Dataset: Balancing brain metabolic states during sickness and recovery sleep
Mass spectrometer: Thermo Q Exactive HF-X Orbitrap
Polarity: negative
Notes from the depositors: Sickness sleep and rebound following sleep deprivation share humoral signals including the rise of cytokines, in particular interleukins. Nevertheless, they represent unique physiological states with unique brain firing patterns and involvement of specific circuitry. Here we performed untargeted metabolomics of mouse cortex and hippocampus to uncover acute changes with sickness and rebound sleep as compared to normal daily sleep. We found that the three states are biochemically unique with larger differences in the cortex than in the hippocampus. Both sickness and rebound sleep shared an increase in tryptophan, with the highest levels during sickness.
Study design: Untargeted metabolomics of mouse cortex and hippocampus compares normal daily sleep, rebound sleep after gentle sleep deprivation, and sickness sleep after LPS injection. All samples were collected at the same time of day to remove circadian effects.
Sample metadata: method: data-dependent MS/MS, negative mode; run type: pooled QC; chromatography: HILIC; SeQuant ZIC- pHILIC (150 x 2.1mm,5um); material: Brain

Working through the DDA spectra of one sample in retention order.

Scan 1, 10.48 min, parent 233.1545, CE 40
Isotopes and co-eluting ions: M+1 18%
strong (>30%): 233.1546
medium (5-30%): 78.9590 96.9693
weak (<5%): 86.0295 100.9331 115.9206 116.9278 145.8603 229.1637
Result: Unknown.

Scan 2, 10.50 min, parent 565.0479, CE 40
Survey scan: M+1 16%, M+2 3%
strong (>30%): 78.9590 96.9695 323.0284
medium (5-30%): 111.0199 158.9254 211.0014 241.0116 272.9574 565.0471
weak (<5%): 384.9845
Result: Putatively Uridine diphosphate glucose (C15H24N2O17P2, [M-H]-): O=c1ccn(C2OC(COP(=O)(O)OP(=O)(O)OC3OC(CO)C(O)C(O)C3O)C(O)C2O)c(=O)[nH]1 Isomers are not excluded.
Annotated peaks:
  78.9590: O3P-
  96.9695: H2O4P-
  111.0199: C4H3N2O2-
  211.0014: C5H8O7P-
  241.0116: C6H10O8P-
  323.0284: C9H12N2O9P-
  384.9845: C9H11N2O11P2- (loss of C6H12O6)
  565.0471: C15H23N2O17P2- precursor

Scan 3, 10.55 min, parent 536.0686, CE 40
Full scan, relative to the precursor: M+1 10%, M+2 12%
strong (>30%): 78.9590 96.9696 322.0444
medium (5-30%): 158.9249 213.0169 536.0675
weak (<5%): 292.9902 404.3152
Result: C14H24N3O15P2- fits the precursor and fragments; [M-H]- of C14H25N3O15P2. Structure not assigned.
Annotated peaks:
  78.9590: O3P-
  96.9696: H2O4P-
  213.0169: C5H10O7P-
  292.9902: C7H5N2O11-
  322.0444: C9H13N3O8P-
  536.0675: C14H24N3O15P2- precursor

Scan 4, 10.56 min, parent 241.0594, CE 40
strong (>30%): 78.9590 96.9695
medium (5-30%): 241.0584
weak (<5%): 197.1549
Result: C6H14N2O6P-; most likely C6H15N2O6P as [M-H]-. No structure assigned. (p = 0.99).
Annotated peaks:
  78.9590: O3P- (loss of C6H14N2O3)
  96.9695: H2O4P- (loss of C6H12N2O2)
  241.0584: C6H14N2O6P- precursor
Candidates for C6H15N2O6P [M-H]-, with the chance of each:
  5-phosphonooxy-lysine, NCC(CCC(N)C(=O)O)OP(=O)(O)O: 0.08
  NCCCNC(COP(=O)(O)O)C(=O)O (in silico): 0.03
  other: 0.89

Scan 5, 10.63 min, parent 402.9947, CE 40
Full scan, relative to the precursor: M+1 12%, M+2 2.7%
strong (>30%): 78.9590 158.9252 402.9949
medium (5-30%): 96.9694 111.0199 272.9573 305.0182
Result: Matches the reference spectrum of Uridine 5'-diphosphate. Formula C9H14N2O12P2, ion [M-H]-, structure c1(=O)[nH]c(=O)ccn1C1OC(COP(=O)(O)OP(=O)(O)O)C(O)C1O. Isomers are not excluded.
Annotated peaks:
  78.9590: O3P- metaphosphate
  96.9694: H2O4P- dihydrogen phosphate
  111.0199: C4H3N2O2- (*n1ccc(=O)[nH]c1=O)
  272.9573: C5H7O9P2- (loss of C4H6N2O3)
  305.0182: C9H10N2O8P- (*P(=O)(O)OCC1OC(n2ccc(=O)[nH]c2=O)C(O)C1O)
  402.9949: C9H13N2O12P2- precursor

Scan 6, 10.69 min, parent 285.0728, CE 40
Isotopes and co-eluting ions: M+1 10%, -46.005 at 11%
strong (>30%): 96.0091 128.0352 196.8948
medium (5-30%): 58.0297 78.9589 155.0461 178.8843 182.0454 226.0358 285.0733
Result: Composition C11H13N2O7-; not identified further. Class: Carboxylic acids and derivatives. (p = 1.00).
Annotated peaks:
  58.0297: C2H4NO-
  96.0091: C4H2NO2- (loss of C7H11NO5)
  128.0352: C5H6NO3- (loss of C6H7NO4)
  155.0461: C6H7N2O3- (loss of C5H6O4)
  182.0454: C8H8NO4- (loss of C3H5NO3)
  226.0358: C9H8NO6- (loss of C2H5NO)
  285.0733: C11H13N2O7- precursor

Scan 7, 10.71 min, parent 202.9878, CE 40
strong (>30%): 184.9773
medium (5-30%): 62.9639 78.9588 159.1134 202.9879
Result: C3H9O6P2-; most likely C3H10O6P2 as [M-H]-. No structure assigned. Class: Organic phosphonic acids and derivatives. (p = 0.98).
Annotated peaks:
  78.9588: O3P- (loss of C3H9O3P)
  184.9773: C3H7O5P2- (loss of H2O)
  202.9879: C3H9O6P2- precursor
Candidates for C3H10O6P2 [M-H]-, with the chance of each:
  3-phosphonopropylphosphonic acid, O=P(O)(O)CCCP(=O)(O)O: 0.10
  2-phosphonopropan-2-ylphosphonic acid, CC(C)(P(=O)(O)O)P(=O)(O)O: 0.05
  other: 0.85

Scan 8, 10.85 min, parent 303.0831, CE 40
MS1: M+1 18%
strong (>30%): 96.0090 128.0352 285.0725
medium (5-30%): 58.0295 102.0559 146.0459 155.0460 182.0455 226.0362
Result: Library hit: spaglumic acid; C11H16N2O8; [M-H]-; CC(=O)NC(CC(=O)O)C(=O)NC(CCC(=O)O)C(=O)O. Belongs to Carboxylic acids and derivatives.
Annotated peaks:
  58.0295: C2H4NO-
  96.0090: C4H2NO2-
  102.0559: C4H8NO2-
  128.0352: C5H6NO3- (*C(CC(=O)O)NC(C)=O)
  146.0459: C5H8NO4- (*NC(CCC(=O)O)C(=O)O)
  155.0460: C6H7N2O3- (loss of C5H8O5)
  182.0455: C8H8NO4- (loss of C3H7NO4)
  226.0362: C9H8NO6- (loss of C2H7NO2)
  285.0725: C11H13N2O7- (loss of H2O)

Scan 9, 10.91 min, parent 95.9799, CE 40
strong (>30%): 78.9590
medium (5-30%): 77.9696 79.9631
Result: Not annotated.

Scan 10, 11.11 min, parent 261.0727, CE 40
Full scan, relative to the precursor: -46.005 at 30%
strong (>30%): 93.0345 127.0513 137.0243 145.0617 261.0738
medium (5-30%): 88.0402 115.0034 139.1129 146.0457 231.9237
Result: Composition C9H13N2O7-; not identified further. Class: Carboxylic acids and derivatives. (p = 0.99).
Annotated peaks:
  88.0402: C3H6NO2- (loss of C6H7NO5)
  93.0345: C6H5O- (loss of C3H8N2O6)
  115.0034: C4H3O4- (loss of C5H10N2O3)
  127.0513: C5H7N2O2- (loss of C4H6O5)
  137.0243: C7H5O3- (loss of C2H8N2O4)
  145.0617: C5H9N2O3- (loss of C4H4O4)
  146.0457: C5H8NO4- (loss of C4H5NO3)
  261.0738: C9H13N2O7- precursor

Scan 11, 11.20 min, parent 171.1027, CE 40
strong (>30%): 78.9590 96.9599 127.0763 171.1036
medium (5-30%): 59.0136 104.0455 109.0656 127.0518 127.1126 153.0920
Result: Composition C9H15O3-; not identified further. (p = 0.99).
Annotated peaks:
  59.0136: C2H3O2- (loss of C7H12O)
  109.0656: C7H9O- (loss of C2H6O2)
  127.0763: C7H11O2- (loss of C2H4O)
  127.1126: C8H15O- (loss of CO2)
  153.0920: C9H13O2- (loss of H2O)
  171.1036: C9H15O3- precursor

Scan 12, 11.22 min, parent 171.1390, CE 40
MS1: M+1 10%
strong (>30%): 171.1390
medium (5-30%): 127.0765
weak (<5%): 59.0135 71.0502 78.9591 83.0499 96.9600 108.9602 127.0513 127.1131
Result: C10H19O2-; most likely C10H20O2 as [M-H]-. No structure assigned. (p = 0.98).
Annotated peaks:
  59.0135: C2H3O2- (loss of C8H16)
  71.0502: C4H7O- (loss of C6H12O)
  83.0499: C5H7O- (loss of C5H12O)
  127.0765: C7H11O2- (loss of C3H8)
  127.1131: C8H15O- (loss of C2H4O)
  171.1390: C10H19O2- precursor

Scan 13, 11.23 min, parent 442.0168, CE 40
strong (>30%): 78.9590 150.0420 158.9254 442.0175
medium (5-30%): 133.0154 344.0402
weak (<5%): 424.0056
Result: [M-H]- of Guanosine diphosphate (C10H15N5O11P2); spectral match. Nc1nc(=O)c2ncn(C3OC(COP(=O)(O)OP(=O)(O)O)C(O)C3O)c2[nH]1. Compound class: Purine nucleotides.
Annotated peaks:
  78.9590: O3P- metaphosphate
  150.0420: C5H4N5O- (*n1cnc2c(=O)nc(N)[nH]c21)
  344.0402: C10H11N5O7P- (*P(=O)(O)OCC1OC(n2cnc3c(=O)nc(N)[nH]c32)C(O)C1O)
  424.0056: C10H12N5O10P2- (loss of H2O)
  442.0175: C10H14N5O11P2- precursor

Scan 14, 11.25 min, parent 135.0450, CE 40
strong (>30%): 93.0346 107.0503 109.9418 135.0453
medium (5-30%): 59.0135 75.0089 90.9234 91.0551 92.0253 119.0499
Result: C8H7O2-; most likely C8H8O2 as [M-H]-. No structure assigned. Class: Benzene and substituted derivatives. (p = 0.98).
Annotated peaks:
  59.0135: C2H3O2- (loss of C6H4)
  91.0551: C7H7- (loss of CO2)
  93.0346: C6H5O- (loss of C2H2O)
  107.0503: C7H7O- (loss of CO)
  135.0453: C8H7O2- precursor
Candidates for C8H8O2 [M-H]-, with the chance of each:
  Phenylacetic acid, O=C(O)Cc1ccccc1: 0.14
  2-Hydroxyacetophenone, O=C(CO)c1ccccc1: 0.14
  2'-Hydroxyacetophenone, CC(=O)c1ccccc1O: 0.06
  3-Hydroxyacetophenone, CC(=O)c1cccc(O)c1: 0.04
  Methyl benzoate, COC(=O)c1ccccc1: 0.03
  other: 0.59

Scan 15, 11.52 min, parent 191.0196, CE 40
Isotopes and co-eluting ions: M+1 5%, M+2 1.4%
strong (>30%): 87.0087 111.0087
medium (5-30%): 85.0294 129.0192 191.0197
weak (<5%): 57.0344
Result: Level 2: Citric acid | C6H8O7 | [M-H]- | O=C(O)CC(O)(CC(=O)O)C(=O)O Regioisomers cannot be ruled out by MS2.
Annotated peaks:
  57.0344: C3H5O- (loss of C3H2O6)
  85.0294: C4H5O2- (loss of C2H2O5)
  87.0087: C3H3O3- (loss of C3H4O4)
  111.0087: C5H3O3- (loss of CH4O4)
  129.0192: C5H5O4- (loss of CH2O3)
  191.0197: C6H7O7- precursor

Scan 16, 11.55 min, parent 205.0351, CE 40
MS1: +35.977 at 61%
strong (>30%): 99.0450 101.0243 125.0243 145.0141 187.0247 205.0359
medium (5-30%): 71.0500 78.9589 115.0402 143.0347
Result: Composition C7H9O7-; not identified further. Class: Carboxylic acids and derivatives. (p = 1.00).
Annotated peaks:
  71.0500: C4H7O- (loss of C3H2O6)
  99.0450: C5H7O2- (loss of C2H2O5)
  101.0243: C4H5O3- (loss of C3H4O4)
  115.0402: C5H7O3- (loss of C2H2O4)
  125.0243: C6H5O3- (loss of CH4O4)
  143.0347: C6H7O4- (loss of CH2O3)
  145.0141: C5H5O5- (loss of C2H4O2)
  187.0247: C7H7O6- (loss of H2O)
  205.0359: C7H9O7- precursor

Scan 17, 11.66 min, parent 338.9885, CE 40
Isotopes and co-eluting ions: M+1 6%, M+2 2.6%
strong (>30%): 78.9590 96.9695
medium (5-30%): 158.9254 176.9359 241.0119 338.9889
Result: Composition C6H13O12P2-; not identified further. Class: Organooxygen compounds. (p = 1.00).
Annotated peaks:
  78.9590: O3P-
  96.9695: H2O4P-
  241.0119: C6H10O8P- (loss of H3PO4)
  338.9889: C6H13O12P2- precursor

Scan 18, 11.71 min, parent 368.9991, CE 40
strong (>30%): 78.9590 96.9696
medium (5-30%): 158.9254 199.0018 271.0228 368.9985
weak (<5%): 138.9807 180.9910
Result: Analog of Fructose 1,6-biphosphate (O=C(C(O)COP(=O)(O)O)C(O)C(O)COP(=O)(O)O); mass difference +30.0106, +CH2O. (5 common, 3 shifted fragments) Formula C7H16O13P2, [M-H]-.
Annotated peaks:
  78.9590: O3P-
  96.9696: H2O4P-
  138.9807: C2H4O5P-
  180.9910: C4H6O6P- (loss of C3H9O7P)
  199.0018: C4H8O7P- (loss of C3H7O6P)
  271.0228: C7H12O9P- (loss of H3PO4)
  368.9985: C7H15O13P2- precursor

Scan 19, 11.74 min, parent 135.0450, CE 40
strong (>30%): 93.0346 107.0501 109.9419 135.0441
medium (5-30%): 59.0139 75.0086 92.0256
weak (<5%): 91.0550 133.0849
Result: C8H7O2-; most likely C8H8O2 as [M-H]-. No structure assigned. Class: Benzene and substituted derivatives. (p = 0.98).
Annotated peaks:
  59.0139: C2H3O2- (loss of C6H4)
  91.0550: C7H7- (loss of CO2)
  93.0346: C6H5O- (loss of C2H2O)
  107.0501: C7H7O- (loss of CO)
  135.0441: C8H7O2- precursor
Candidates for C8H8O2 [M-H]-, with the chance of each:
  Phenylacetic acid, O=C(O)Cc1ccccc1: 0.14
  2-Hydroxyacetophenone, O=C(CO)c1ccccc1: 0.14
  2'-Hydroxyacetophenone, CC(=O)c1ccccc1O: 0.06
  3-Hydroxyacetophenone, CC(=O)c1cccc(O)c1: 0.04
  Methyl benzoate, COC(=O)c1ccccc1: 0.03
  other: 0.59

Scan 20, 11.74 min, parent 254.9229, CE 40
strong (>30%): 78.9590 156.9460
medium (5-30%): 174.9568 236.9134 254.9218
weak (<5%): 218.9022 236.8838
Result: CH6O9P3-; most likely CH7O9P3 as [M-H]-. No structure assigned. (p = 0.95).
Annotated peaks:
  78.9590: O3P- (loss of CH6O6P2)
  156.9460: CH3O5P2- (loss of H3PO4)
  174.9568: CH5O6P2- (loss of HPO3)
  218.9022: CH2O7P3- (loss of 2 H2O)
  254.9218: CH6O9P3- precursor
Candidates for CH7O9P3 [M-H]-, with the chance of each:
  diphosphonomethylphosphonic acid, O=P(O)(O)C(P(=O)(O)O)P(=O)(O)O: 0.10
  other: 0.90

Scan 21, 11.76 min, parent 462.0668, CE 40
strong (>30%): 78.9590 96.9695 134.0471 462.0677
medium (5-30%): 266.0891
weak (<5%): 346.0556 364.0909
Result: C14H18N5O11P, seen as [M-H]-; assigned to N(6)-(1,2-dicarboxyethyl)-AMP, O=C(O)CC(Nc1ncnc2c1ncn2C1OC(COP(=O)(O)O)C(O)C1O)C(=O)O. Class: Purine nucleotides. (p = 0.93).
Annotated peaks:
  78.9590: O3P- metaphosphate
  96.9695: H2O4P- dihydrogen phosphate
  134.0471: C5H4N5- deprotonated adenine
  266.0891: C10H12N5O4- (loss of C4H5O7P)
  346.0556: C10H13N5O7P- (*Nc1ncnc2c1ncn2C1OC(COP(=O)(O)O)C(O)C1O)
  462.0677: C14H17N5O11P- precursor
Candidates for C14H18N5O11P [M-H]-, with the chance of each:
  N(6)-(1,2-dicarboxyethyl)-AMP, O=C(O)CC(Nc1ncnc2c1ncn2C1OC(COP(=O)(O)O)C(O)C1O)C(=O)O: 0.93
  other: 0.07

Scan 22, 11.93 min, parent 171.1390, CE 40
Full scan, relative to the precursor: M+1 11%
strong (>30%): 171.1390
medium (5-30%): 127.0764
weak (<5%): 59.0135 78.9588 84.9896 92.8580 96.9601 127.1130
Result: C10H19O2-; most likely C10H20O2 as [M-H]-. No structure assigned. (p = 0.99).
Annotated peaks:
  59.0135: C2H3O2- (loss of C8H16)
  127.0764: C7H11O2- (loss of C3H8)
  127.1130: C8H15O- (loss of C2H4O)
  171.1390: C10H19O2- precursor

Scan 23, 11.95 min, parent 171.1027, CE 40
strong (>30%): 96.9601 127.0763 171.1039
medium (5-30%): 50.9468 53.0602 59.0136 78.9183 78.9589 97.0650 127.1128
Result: Composition C9H15O3-; not identified further. (p = 0.99).
Annotated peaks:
  59.0136: C2H3O2- (loss of C7H12O)
  97.0650: C6H9O- (loss of C3H6O2)
  127.0763: C7H11O2- (loss of C2H4O)
  127.1128: C8H15O- (loss of CO2)
  171.1039: C9H15O3- precursor

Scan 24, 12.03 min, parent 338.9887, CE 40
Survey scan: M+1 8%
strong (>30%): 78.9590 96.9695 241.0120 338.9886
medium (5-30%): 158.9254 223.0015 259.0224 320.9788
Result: Level 3: related to the [M-H]- ion of Inositol 1,3,4-trisphosphate, O=P(O)(O)OC1C(O)C(O)C(OP(=O)(O)O)C(OP(=O)(O)O)C1O, with -HO3P (-79.9663 Da). (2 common, 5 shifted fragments) Ion C6H13O12P2-, neutral C6H14O12P2. Probably phosphate removed; the site is not known. Treat the relationship as a lead only.
Annotated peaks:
  78.9590: O3P-
  96.9695: H2O4P-
  241.0120: C6H10O8P- (loss of H3PO4)
  320.9788: C6H11O11P2- (loss of H2O)
  338.9886: C6H13O12P2- precursor

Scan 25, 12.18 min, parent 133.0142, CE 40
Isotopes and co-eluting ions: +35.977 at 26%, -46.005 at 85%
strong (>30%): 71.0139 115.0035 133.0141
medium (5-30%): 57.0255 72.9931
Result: Composition C4H5O5-; not identified further. (p = 1.00).
Annotated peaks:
  71.0139: C3H3O2- (loss of CH2O3)
  72.9931: C2HO3- (loss of C2H4O2)
  115.0035: C4H3O4- (loss of H2O)
  133.0141: C4H5O5- precursor

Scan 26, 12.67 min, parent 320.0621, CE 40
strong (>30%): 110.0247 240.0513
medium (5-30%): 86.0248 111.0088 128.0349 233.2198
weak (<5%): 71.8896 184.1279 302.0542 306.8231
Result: C11H14NO10-; most likely C11H15NO10 as [M-H]-. No structure assigned. Class: Carboxylic acids and derivatives. (p = 0.98).
Annotated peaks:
  86.0248: C3H4NO2-
  110.0247: C5H4NO2-
  111.0088: C5H3O3-
  128.0349: C5H6NO3- (loss of C6H8O7)
  240.0513: C10H10NO6- (loss of CH4O4)
Candidates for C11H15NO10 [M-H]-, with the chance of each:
  O=C(O)CCC(NC(=O)CC(O)(CC(=O)O)C(=O)O)C(=O)O: 0.47
  O=C(O)CCC(NC(=O)C(O)(CC(=O)O)CC(=O)O)C(=O)O: 0.30
  other: 0.23

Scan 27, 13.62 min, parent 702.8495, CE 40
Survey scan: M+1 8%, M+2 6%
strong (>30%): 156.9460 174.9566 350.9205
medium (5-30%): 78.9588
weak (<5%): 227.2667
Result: Unknown.

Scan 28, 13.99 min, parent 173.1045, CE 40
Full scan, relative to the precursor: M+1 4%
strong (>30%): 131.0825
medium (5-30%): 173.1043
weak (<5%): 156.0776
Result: C6H14N4O2, seen as [M-H]-; assigned to Arginine, NC(N)=NCCCC(N)C(=O)O. (p = 0.92).
Annotated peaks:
  131.0825: C5H11N2O2- (loss of CH2N2)
  156.0776: C6H10N3O2- (loss of NH3)
  173.1043: C6H13N4O2- precursor
Candidates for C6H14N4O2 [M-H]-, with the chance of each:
  Arginine, NC(N)=NCCCC(N)C(=O)O: 0.92
  other: 0.08

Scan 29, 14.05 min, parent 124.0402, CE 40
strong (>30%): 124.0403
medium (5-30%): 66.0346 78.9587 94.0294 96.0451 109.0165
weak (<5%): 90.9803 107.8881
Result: Composition C6H6NO2-; not identified further. (p = 1.00).
Annotated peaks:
  66.0346: C4H4N- (loss of C2H2O2)
  94.0294: C5H4NO- (loss of CH2O)
  96.0451: C5H6NO- (loss of CO)
  109.0165: C5H3NO2-•
  124.0403: C6H6NO2- precursor

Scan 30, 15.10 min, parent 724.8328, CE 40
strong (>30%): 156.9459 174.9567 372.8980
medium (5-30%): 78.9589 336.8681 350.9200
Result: Unknown.
